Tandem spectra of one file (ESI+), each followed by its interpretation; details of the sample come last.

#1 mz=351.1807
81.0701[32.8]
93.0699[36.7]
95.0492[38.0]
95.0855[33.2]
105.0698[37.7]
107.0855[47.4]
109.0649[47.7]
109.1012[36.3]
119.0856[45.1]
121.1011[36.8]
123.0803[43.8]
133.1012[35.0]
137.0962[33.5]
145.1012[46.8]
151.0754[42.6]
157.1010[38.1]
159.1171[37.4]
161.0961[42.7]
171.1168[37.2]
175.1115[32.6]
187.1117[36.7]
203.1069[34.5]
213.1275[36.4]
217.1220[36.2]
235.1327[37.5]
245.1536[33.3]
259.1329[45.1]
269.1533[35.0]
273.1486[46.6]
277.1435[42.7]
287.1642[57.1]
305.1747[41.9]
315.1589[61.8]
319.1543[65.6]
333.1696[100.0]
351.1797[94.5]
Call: C19H27O6+; most likely C19H26O6 as [M+H]+. No structure assigned. Estimated probability 0.78. Eluted at 408 s.
Peak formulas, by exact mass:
- 81.0701 C6H9+
- 93.0699 C7H9+
- 95.0492 C6H7O+
- 95.0855 C7H11+
- 105.0698 C8H9+
- 107.0855 C8H11+
- 109.0649 C7H9O+
- 109.1012 C8H13+
- 119.0856 C9H11+
- 121.1011 C9H13+
- 123.0803 C8H11O+
- 133.1012 C10H13+
- 137.0962 C9H13O+
- 145.1012 C11H13+
- 151.0754 C9H11O2+
- 157.1010 C12H13+ loss of C7H14O6
- 159.1171 C12H15+ loss of C7H12O6
- 161.0961 C11H13O+ loss of C8H14O5
- 171.1168 C13H15+ loss of C6H12O6
- 175.1115 C12H15O+ loss of C7H12O5
- 187.1117 C13H15O+ loss of C6H12O5
- 203.1069 C13H15O2+ loss of C6H12O4
- 213.1275 C15H17O+ loss of C4H10O5
- 217.1220 C14H17O2+ loss of C5H10O4
- 235.1327 C14H19O3+ loss of C5H8O3
- 245.1536 C16H21O2+ loss of C3H6O4
- 259.1329 C16H19O3+ loss of C3H8O3
- 269.1533 C18H21O2+ loss of CH6O4
- 273.1486 C17H21O3+ loss of C2H6O3
- 277.1435 C16H21O4+ loss of C3H6O2
- 287.1642 C18H23O3+ loss of CH2O2 + H2O
- 305.1747 C18H25O4+ loss of CH2O2
- 315.1589 C19H23O4+ loss of 2 H2O
- 319.1543 C18H23O5+ loss of CH4O
- 333.1696 C19H25O5+ loss of H2O
- 351.1797 precursor

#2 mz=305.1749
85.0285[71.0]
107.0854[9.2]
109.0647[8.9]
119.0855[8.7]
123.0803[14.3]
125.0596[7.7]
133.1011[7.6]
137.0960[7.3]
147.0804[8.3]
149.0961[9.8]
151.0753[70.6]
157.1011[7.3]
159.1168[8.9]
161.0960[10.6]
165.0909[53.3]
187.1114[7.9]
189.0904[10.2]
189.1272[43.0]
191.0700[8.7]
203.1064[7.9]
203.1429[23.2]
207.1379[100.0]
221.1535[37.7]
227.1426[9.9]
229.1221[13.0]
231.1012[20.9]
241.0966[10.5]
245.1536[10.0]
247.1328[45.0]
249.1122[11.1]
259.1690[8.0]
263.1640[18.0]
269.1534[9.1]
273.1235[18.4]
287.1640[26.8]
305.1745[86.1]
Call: The ion is C18H25O4+. Estimated probability 0.99. Eluted at 406 s.
Peak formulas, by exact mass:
- 85.0285 C4H5O2+
- 107.0854 C8H11+ loss of C10H14O4
- 109.0647 C7H9O+ loss of C11H16O3
- 119.0855 C9H11+ loss of C9H14O4
- 123.0803 C8H11O+ loss of C10H14O3
- 125.0596 C7H9O2+ loss of C11H16O2
- 133.1011 C10H13+ loss of C8H12O4
- 137.0960 C9H13O+ loss of C9H12O3
- 147.0804 C10H11O+ loss of C8H14O3
- 149.0961 C10H13O+ loss of C8H12O3
- 151.0753 C9H11O2+ loss of C9H14O2
- 157.1011 C12H13+ loss of C6H12O4
- 159.1168 C12H15+ loss of C6H10O4
- 161.0960 C11H13O+ loss of C7H12O3
- 165.0909 C10H13O2+ loss of C8H12O2
- 187.1114 C13H15O+ loss of C5H10O3
- 189.0904 C12H13O2+ loss of C6H12O2
- 189.1272 C13H17O+ loss of C5H8O3
- 191.0700 C11H11O3+ loss of C7H14O
- 203.1064 C13H15O2+ loss of C5H10O2
- 203.1429 C14H19O+ loss of C4H6O3
- 207.1379 C13H19O2+ loss of C5H6O2
- 221.1535 C14H21O2+ loss of C4H4O2
- 227.1426 C16H19O+ loss of C2H6O3
- 229.1221 C15H17O2+ loss of C3H8O2
- 231.1012 C14H15O3+ loss of C4H10O
- 245.1536 C16H21O2+ loss of C2H4O2
- 247.1328 C15H19O3+ loss of C3H6O
- 249.1122 C14H17O4+ loss of C4H8
- 259.1690 C17H23O2+ loss of CH2O2
- 263.1640 C16H23O3+ loss of C2H2O
- 269.1534 C18H21O2+ loss of 2 H2O
- 287.1640 C18H23O3+ loss of H2O
- 305.1745 precursor

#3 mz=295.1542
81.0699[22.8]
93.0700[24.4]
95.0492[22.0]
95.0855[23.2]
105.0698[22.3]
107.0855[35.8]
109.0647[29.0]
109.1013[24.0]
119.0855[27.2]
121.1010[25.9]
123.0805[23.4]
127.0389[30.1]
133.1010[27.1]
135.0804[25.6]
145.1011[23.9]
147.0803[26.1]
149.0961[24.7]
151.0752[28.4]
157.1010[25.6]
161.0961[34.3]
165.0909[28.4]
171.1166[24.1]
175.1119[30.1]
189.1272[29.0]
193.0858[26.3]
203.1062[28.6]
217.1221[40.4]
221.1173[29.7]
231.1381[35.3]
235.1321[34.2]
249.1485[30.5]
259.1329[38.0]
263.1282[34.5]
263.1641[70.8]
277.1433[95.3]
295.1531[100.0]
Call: The ion is C16H23O5+. Estimated probability 0.98. Eluted at 404 s.
Peak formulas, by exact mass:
- 81.0699 C6H9+
- 93.0700 C7H9+
- 95.0492 C6H7O+
- 95.0855 C7H11+
- 105.0698 C8H9+ loss of C8H14O5
- 107.0855 C8H11+ loss of C8H12O5
- 109.0647 C7H9O+ loss of C9H14O4
- 109.1013 C8H13+ loss of C8H10O5
- 119.0855 C9H11+ loss of C7H12O5
- 121.1010 C9H13+ loss of C7H10O5
- 123.0805 C8H11O+ loss of C8H12O4
- 127.0389 C6H7O3+ loss of C10H16O2
- 133.1010 C10H13+ loss of C6H10O5
- 135.0804 C9H11O+ loss of C7H12O4
- 145.1011 C11H13+ loss of C5H10O5
- 147.0803 C10H11O+ loss of C6H12O4
- 149.0961 C10H13O+ loss of C6H10O4
- 151.0752 C9H11O2+ loss of C7H12O3
- 157.1010 C12H13+ loss of C4H10O5
- 161.0961 C11H13O+ loss of C5H10O4
- 165.0909 C10H13O2+ loss of C6H10O3
- 171.1166 C13H15+ loss of C3H8O5
- 175.1119 C12H15O+ loss of C4H8O4
- 189.1272 C13H17O+ loss of C3H6O4
- 193.0858 C11H13O3+ loss of C5H10O2
- 203.1062 C13H15O2+ loss of C3H8O3
- 217.1221 C14H17O2+ loss of C2H6O3
- 221.1173 C13H17O3+ loss of C3H6O2
- 231.1381 C15H19O2+ loss of CH2O2 + H2O
- 235.1321 C14H19O3+ loss of C2H4O2
- 249.1485 C15H21O3+ loss of CH2O2
- 259.1329 C16H19O3+ loss of 2 H2O
- 263.1282 C15H19O4+ loss of CH4O
- 277.1433 C16H21O4+ loss of H2O
- 295.1531 precursor

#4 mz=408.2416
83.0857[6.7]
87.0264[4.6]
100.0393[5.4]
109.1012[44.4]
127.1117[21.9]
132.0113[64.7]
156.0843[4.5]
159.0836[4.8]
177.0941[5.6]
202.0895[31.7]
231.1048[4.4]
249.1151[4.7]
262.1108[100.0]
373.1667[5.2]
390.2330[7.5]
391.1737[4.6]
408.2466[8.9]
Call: C19H38NO6S+; most likely C19H37NO6S as [M+H]+. No structure assigned. Estimated probability 0.84. Eluted at 406 s.
Peak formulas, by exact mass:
- 83.0857 C6H11+
- 87.0264 C4H7S+
- 100.0393 C4H6NO2+
- 109.1012 C8H13+
- 127.1117 C8H15O+
- 132.0113 C4H6NO2S+
- 156.0843 C8H14NS+
- 159.0836 C8H15OS+
- 177.0941 C8H17O2S+
- 202.0895 C9H16NO2S+
- 231.1048 C11H19O3S+ loss of C8H19NO3
- 249.1151 C11H21O4S+ loss of C8H17NO2
- 262.1108 C11H20NO4S+ loss of C8H18O2

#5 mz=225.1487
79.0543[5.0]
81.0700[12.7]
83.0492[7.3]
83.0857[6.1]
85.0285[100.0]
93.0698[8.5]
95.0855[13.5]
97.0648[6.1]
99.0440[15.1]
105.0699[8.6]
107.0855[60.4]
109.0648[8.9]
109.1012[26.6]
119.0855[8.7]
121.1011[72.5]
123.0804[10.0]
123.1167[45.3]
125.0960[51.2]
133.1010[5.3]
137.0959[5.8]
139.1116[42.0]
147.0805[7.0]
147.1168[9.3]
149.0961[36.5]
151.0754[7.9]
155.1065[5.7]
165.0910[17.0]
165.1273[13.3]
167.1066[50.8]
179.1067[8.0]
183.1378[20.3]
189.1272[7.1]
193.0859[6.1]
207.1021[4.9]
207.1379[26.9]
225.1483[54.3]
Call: The ion is C13H21O3+. Estimated probability 1.00. Eluted at 404 s.
Peak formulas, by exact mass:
- 79.0543 C6H7+ loss of C7H14O3
- 81.0700 C6H9+ loss of C7H12O3
- 83.0492 C5H7O+ loss of C8H14O2
- 83.0857 C6H11+ loss of C7H10O3
- 85.0285 C4H5O2+ loss of C9H16O
- 93.0698 C7H9+ loss of C6H12O3
- 95.0855 C7H11+ loss of C6H10O3
- 97.0648 C6H9O+ loss of C7H12O2
- 99.0440 C5H7O2+ loss of C8H14O
- 105.0699 C8H9+ loss of C5H12O3
- 107.0855 C8H11+ loss of C5H10O3
- 109.0648 C7H9O+ loss of C6H12O2
- 109.1012 C8H13+ loss of C5H8O3
- 119.0855 C9H11+ loss of C4H10O3
- 121.1011 C9H13+ loss of C4H8O3
- 123.0804 C8H11O+ loss of C5H10O2
- 123.1167 C9H15+ loss of C4H6O3
- 125.0960 C8H13O+ loss of C5H8O2
- 133.1010 C10H13+ loss of C3H8O3
- 137.0959 C9H13O+ loss of C4H8O2
- 139.1116 C9H15O+ loss of C4H6O2
- 147.0805 C10H11O+ loss of C3H10O2
- 147.1168 C11H15+ loss of C2H6O3
- 149.0961 C10H13O+ loss of C3H8O2
- 151.0754 C9H11O2+ loss of C4H10O
- 155.1065 C9H15O2+ loss of C4H6O
- 165.0910 C10H13O2+ loss of C3H8O
- 165.1273 C11H17O+ loss of C2H4O2
- 167.1066 C10H15O2+ loss of C3H6O
- 179.1067 C11H15O2+ loss of C2H6O
- 183.1378 C11H19O2+ loss of C2H2O
- 189.1272 C13H17O+ loss of 2 H2O
- 207.1379 C13H19O2+ loss of H2O
- 225.1483 precursor

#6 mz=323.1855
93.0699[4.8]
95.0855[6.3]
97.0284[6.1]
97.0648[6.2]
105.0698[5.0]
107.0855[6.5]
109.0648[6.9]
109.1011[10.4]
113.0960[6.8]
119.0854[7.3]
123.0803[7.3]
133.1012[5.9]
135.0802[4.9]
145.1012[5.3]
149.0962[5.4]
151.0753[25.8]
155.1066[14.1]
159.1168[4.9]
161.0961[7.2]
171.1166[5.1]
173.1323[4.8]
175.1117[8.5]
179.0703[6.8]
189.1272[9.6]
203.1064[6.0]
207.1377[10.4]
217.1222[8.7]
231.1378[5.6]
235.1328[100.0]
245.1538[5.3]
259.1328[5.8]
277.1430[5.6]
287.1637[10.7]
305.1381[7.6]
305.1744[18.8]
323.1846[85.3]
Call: The ion is C18H27O5+. Estimated probability 1.00. Eluted at 405 s.
Peak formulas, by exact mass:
- 93.0699 C7H9+
- 95.0855 C7H11+
- 97.0284 C5H5O2+
- 97.0648 C6H9O+
- 105.0698 C8H9+
- 107.0855 C8H11+
- 109.0648 C7H9O+
- 109.1011 C8H13+
- 113.0960 C7H13O+
- 119.0854 C9H11+
- 123.0803 C8H11O+
- 133.1012 C10H13+ loss of C8H14O5
- 135.0802 C9H11O+ loss of C9H16O4
- 145.1012 C11H13+ loss of C7H14O5
- 149.0962 C10H13O+ loss of C8H14O4
- 151.0753 C9H11O2+ loss of C9H16O3
- 155.1066 C9H15O2+ loss of C9H12O3
- 159.1168 C12H15+ loss of C6H12O5
- 161.0961 C11H13O+ loss of C7H14O4
- 171.1166 C13H15+ loss of C5H12O5
- 173.1323 C13H17+ loss of C5H10O5
- 175.1117 C12H15O+ loss of C6H12O4
- 179.0703 C10H11O3+ loss of C8H16O2
- 189.1272 C13H17O+ loss of C5H10O4
- 203.1064 C13H15O2+ loss of C5H12O3
- 207.1377 C13H19O2+ loss of C5H8O3
- 217.1222 C14H17O2+ loss of C4H10O3
- 231.1378 C15H19O2+ loss of C3H8O3
- 235.1328 C14H19O3+ loss of C4H8O2
- 245.1538 C16H21O2+ loss of C2H6O3
- 259.1328 C16H19O3+ loss of C2H8O2
- 277.1430 C16H21O4+ loss of C2H6O
- 287.1637 C18H23O3+ loss of 2 H2O
- 305.1744 C18H25O4+ loss of H2O
- 323.1846 precursor

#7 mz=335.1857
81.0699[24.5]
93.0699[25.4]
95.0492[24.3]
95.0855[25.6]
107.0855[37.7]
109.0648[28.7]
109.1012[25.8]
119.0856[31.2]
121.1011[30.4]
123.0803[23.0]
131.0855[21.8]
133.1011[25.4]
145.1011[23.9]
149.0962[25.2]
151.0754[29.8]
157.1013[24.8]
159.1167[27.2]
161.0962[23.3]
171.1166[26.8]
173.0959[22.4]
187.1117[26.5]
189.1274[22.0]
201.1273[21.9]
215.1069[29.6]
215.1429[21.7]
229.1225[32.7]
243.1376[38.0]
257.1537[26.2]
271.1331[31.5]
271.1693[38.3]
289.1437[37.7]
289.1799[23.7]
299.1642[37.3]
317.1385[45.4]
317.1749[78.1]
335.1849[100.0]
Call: The ion is C19H27O5+. Estimated probability 1.00. Eluted at 407 s.
Peak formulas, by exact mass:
- 81.0699 C6H9+
- 93.0699 C7H9+
- 95.0492 C6H7O+
- 95.0855 C7H11+
- 107.0855 C8H11+
- 109.0648 C7H9O+
- 109.1012 C8H13+
- 119.0856 C9H11+
- 121.1011 C9H13+
- 123.0803 C8H11O+
- 131.0855 C10H11+
- 133.1011 C10H13+
- 145.1011 C11H13+ loss of C8H14O5
- 149.0962 C10H13O+ loss of C9H14O4
- 151.0754 C9H11O2+ loss of C10H16O3
- 157.1013 C12H13+ loss of C7H14O5
- 159.1167 C12H15+ loss of C7H12O5
- 161.0962 C11H13O+ loss of C8H14O4
- 171.1166 C13H15+ loss of C6H12O5
- 173.0959 C12H13O+ loss of C7H14O4
- 187.1117 C13H15O+ loss of C6H12O4
- 189.1274 C13H17O+ loss of C6H10O4
- 201.1273 C14H17O+ loss of C5H10O4
- 215.1069 C14H15O2+ loss of C5H12O3
- 215.1429 C15H19O+ loss of C4H8O4
- 229.1225 C15H17O2+ loss of C4H10O3
- 243.1376 C16H19O2+ loss of C3H8O3
- 257.1537 C17H21O2+ loss of C2H6O3
- 271.1331 C17H19O3+ loss of C2H8O2
- 271.1693 C18H23O2+ loss of CH2O2 + H2O
- 289.1437 C17H21O4+ loss of C2H6O
- 289.1799 C18H25O3+ loss of CH2O2
- 299.1642 C19H23O3+ loss of 2 H2O
- 317.1749 C19H25O4+ loss of H2O
- 335.1849 precursor

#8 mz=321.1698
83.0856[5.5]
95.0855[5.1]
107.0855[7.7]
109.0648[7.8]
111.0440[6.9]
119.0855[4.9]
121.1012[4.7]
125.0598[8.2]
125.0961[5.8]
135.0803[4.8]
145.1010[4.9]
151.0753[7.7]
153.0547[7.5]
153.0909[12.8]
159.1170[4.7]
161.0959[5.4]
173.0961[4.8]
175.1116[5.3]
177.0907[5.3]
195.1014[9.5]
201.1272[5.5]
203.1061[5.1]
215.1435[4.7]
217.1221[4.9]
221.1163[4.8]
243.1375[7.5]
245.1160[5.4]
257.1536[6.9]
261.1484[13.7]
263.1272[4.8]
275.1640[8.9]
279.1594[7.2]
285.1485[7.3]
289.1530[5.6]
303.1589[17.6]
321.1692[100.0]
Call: The ion is C18H25O5+. Estimated probability 0.99. Eluted at 405 s.
Peak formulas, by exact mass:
- 83.0856 C6H11+
- 95.0855 C7H11+
- 107.0855 C8H11+
- 109.0648 C7H9O+
- 111.0440 C6H7O2+
- 119.0855 C9H11+
- 121.1012 C9H13+
- 125.0598 C7H9O2+ loss of C11H16O3
- 125.0961 C8H13O+ loss of C10H12O4
- 135.0803 C9H11O+ loss of C9H14O4
- 145.1010 C11H13+ loss of C7H12O5
- 151.0753 C9H11O2+ loss of C9H14O3
- 153.0547 C8H9O3+ loss of C10H16O2
- 153.0909 C9H13O2+ loss of C9H12O3
- 159.1170 C12H15+ loss of C6H10O5
- 161.0959 C11H13O+ loss of C7H12O4
- 173.0961 C12H13O+ loss of C6H12O4
- 175.1116 C12H15O+ loss of C6H10O4
- 177.0907 C11H13O2+ loss of C7H12O3
- 195.1014 C11H15O3+ loss of C7H10O2
- 201.1272 C14H17O+ loss of C4H8O4
- 203.1061 C13H15O2+ loss of C5H10O3
- 215.1435 C15H19O+ loss of C3H6O4
- 217.1221 C14H17O2+ loss of C4H8O3
- 221.1163 C13H17O3+ loss of C5H8O2
- 243.1375 C16H19O2+ loss of C2H6O3
- 257.1536 C17H21O2+ loss of CH2O2 + H2O
- 261.1484 C16H21O3+ loss of C2H4O2
- 263.1272 C15H19O4+ loss of C3H6O
- 275.1640 C17H23O3+ loss of CH2O2
- 279.1594 C16H23O4+ loss of C2H2O
- 285.1485 C18H21O3+ loss of 2 H2O
- 303.1589 C18H23O4+ loss of H2O
- 321.1692 precursor

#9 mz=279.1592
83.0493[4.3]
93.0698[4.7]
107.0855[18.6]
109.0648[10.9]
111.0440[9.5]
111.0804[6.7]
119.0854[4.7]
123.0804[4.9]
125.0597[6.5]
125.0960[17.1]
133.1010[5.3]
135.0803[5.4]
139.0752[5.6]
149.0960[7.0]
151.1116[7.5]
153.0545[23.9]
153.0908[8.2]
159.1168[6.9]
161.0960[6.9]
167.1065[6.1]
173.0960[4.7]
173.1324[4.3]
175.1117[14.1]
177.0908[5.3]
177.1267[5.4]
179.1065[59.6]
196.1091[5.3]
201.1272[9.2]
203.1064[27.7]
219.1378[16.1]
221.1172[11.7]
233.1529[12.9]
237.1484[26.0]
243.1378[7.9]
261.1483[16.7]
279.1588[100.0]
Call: The ion is C16H23O4+. Estimated probability 1.00. Eluted at 404 s.
Peak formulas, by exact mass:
- 83.0493 C5H7O+ loss of C11H16O3
- 93.0698 C7H9+ loss of C9H14O4
- 107.0855 C8H11+ loss of C8H12O4
- 109.0648 C7H9O+ loss of C9H14O3
- 111.0440 C6H7O2+ loss of C10H16O2
- 111.0804 C7H11O+ loss of C9H12O3
- 119.0854 C9H11+ loss of C7H12O4
- 123.0804 C8H11O+ loss of C8H12O3
- 125.0597 C7H9O2+ loss of C9H14O2
- 125.0960 C8H13O+ loss of C8H10O3
- 133.1010 C10H13+ loss of C6H10O4
- 135.0803 C9H11O+ loss of C7H12O3
- 139.0752 C8H11O2+ loss of C8H12O2
- 149.0960 C10H13O+ loss of C6H10O3
- 151.1116 C10H15O+ loss of C6H8O3
- 153.0545 C8H9O3+ loss of C8H14O
- 153.0908 C9H13O2+ loss of C7H10O2
- 159.1168 C12H15+ loss of C4H8O4
- 161.0960 C11H13O+ loss of C5H10O3
- 167.1065 C10H15O2+ loss of C6H8O2
- 173.0960 C12H13O+ loss of C4H10O3
- 173.1324 C13H17+ loss of C3H6O4
- 175.1117 C12H15O+ loss of C4H8O3
- 177.0908 C11H13O2+ loss of C5H10O2
- 177.1267 C12H17O+ loss of C4H6O3
- 179.1065 C11H15O2+ loss of C5H8O2
- 201.1272 C14H17O+ loss of C2H6O3
- 203.1064 C13H15O2+ loss of C3H8O2
- 219.1378 C14H19O2+ loss of C2H4O2
- 221.1172 C13H17O3+ loss of C3H6O
- 233.1529 C15H21O2+ loss of CH2O2
- 237.1484 C14H21O3+ loss of C2H2O
- 243.1378 C16H19O2+ loss of 2 H2O
- 261.1483 C16H21O3+ loss of H2O
- 279.1588 precursor

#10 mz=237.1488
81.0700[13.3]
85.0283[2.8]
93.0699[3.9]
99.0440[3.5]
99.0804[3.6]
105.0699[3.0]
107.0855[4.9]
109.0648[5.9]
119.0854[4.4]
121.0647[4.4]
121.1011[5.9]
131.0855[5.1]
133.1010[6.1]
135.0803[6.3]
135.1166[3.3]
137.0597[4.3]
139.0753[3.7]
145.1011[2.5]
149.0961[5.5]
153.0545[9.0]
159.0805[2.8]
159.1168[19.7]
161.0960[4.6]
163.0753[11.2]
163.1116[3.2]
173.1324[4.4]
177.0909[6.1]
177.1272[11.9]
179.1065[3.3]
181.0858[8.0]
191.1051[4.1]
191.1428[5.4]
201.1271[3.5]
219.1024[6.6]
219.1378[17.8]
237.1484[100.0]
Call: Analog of parthenolide (C=C1C(=O)OC2C1CCC(C)=CCCC1(C)OC21); mass difference -12.0000, -C. That gives C14H20O3 ([M+H]+). Treat the relationship as a lead only. Possibly an in-source product of scan 9. Eluted at 406 s.
Peak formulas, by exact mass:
- 81.0700 C6H9+ loss of C8H12O3
- 93.0699 C7H9+ loss of C7H12O3
- 105.0699 C8H9+ loss of C6H12O3
- 107.0855 C8H11+ loss of C6H10O3
- 109.0648 C7H9O+ loss of C7H12O2
- 119.0854 C9H11+ loss of C5H10O3
- 121.0647 C8H9O+ loss of C6H12O2
- 121.1011 C9H13+ loss of C5H8O3
- 131.0855 C10H11+ loss of C4H10O3
- 133.1010 C10H13+ loss of C4H8O3
- 135.0803 C9H11O+ loss of C5H10O2
- 135.1166 C10H15+ loss of C4H6O3
- 137.0597 C8H9O2+ loss of C6H12O
- 139.0753 C8H11O2+ loss of C6H10O
- 145.1011 C11H13+ loss of C3H8O3
- 149.0961 C10H13O+ loss of C4H8O2
- 159.0805 C11H11O+ loss of C3H10O2
- 159.1168 C12H15+ loss of C2H6O3
- 161.0960 C11H13O+ loss of C3H8O2
- 163.0753 C10H11O2+ loss of C4H10O
- 163.1116 C11H15O+ loss of C3H6O2
- 173.1324 C13H17+ loss of CH2O2 + H2O
- 177.0909 C11H13O2+ loss of C3H8O
- 177.1272 C12H17O+ loss of C2H4O2
- 179.1065 C11H15O2+ loss of C3H6O
- 191.1428 C13H19O+ loss of CH2O2
- 201.1271 C14H17O+ loss of 2 H2O
- 219.1378 C14H19O2+ loss of H2O
- 237.1484 precursor

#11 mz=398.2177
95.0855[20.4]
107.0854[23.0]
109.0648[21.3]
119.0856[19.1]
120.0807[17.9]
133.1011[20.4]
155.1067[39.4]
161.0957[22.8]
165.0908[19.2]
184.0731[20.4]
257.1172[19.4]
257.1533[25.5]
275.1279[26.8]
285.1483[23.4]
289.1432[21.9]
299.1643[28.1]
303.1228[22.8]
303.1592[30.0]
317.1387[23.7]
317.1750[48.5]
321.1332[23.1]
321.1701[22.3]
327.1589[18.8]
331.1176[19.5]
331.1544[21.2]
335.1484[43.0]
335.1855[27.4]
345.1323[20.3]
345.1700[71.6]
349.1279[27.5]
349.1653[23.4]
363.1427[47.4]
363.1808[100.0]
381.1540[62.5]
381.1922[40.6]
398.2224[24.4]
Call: C20H32NO7+; most likely C20H28O7 as [M+NH4]+. No structure assigned. Estimated probability 0.95. Eluted at 409 s.
Peak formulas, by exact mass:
- 95.0855 C7H11+
- 107.0854 C8H11+
- 109.0648 C7H9O+
- 119.0856 C9H11+
- 133.1011 C10H13+
- 155.1067 C9H15O2+
- 161.0957 C11H13O+
- 165.0908 C10H13O2+
- 184.0731 C9H12O4+•
- 257.1533 C17H21O2+ loss of C3H11NO5
- 285.1483 C18H21O3+ loss of C2H11NO4
- 289.1432 C17H21O4+ loss of C3H11NO3
- 299.1643 C19H23O3+ loss of CH9NO4
- 303.1228 C17H19O5+ loss of C3H13NO2
- 303.1592 C18H23O4+ loss of C2H9NO3
- 317.1387 C18H21O5+ loss of C2H11NO2
- 317.1750 C19H25O4+ loss of CH7NO3
- 321.1332 C17H21O6+ loss of C3H11NO
- 321.1701 C18H25O5+ loss of C2H7NO2
- 327.1589 C20H23O4+ loss of H9NO3
- 331.1544 C19H23O5+ loss of CH9NO2
- 335.1484 C18H23O6+ loss of C2H9NO
- 335.1855 C19H27O5+ loss of CH5NO2
- 345.1700 C20H25O5+ loss of 2 H2O + NH3
- 349.1653 C19H25O6+ loss of CH7NO
- 363.1808 C20H27O6+ loss of H2O + NH3

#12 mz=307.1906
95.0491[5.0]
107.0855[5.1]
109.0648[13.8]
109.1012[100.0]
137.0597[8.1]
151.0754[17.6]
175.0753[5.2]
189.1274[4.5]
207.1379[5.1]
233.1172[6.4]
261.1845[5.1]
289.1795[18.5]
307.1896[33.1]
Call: The ion is C18H27O4+. Estimated probability 0.99. Eluted at 409 s.
Peak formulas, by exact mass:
- 95.0491 C6H7O+
- 107.0855 C8H11+
- 109.0648 C7H9O+ loss of C11H18O3
- 109.1012 C8H13+ loss of C10H14O4
- 137.0597 C8H9O2+ loss of C10H18O2
- 151.0754 C9H11O2+ loss of C9H16O2
- 175.0753 C11H11O2+ loss of C7H16O2
- 189.1274 C13H17O+ loss of C5H10O3
- 207.1379 C13H19O2+ loss of C5H8O2
- 233.1172 C14H17O3+ loss of C4H10O
- 261.1845 C17H25O2+ loss of CH2O2
- 289.1795 C18H25O3+ loss of H2O
- 307.1896 precursor

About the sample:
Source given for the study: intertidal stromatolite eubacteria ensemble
Acquired on: Q Exactive
Study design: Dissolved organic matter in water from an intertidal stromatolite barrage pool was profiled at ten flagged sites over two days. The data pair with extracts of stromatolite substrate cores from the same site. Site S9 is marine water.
Site: S9
Extract: methanol (100%)
Method: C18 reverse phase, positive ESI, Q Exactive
Setting: marine water
Material: pool water (dissolved organic matter)
Data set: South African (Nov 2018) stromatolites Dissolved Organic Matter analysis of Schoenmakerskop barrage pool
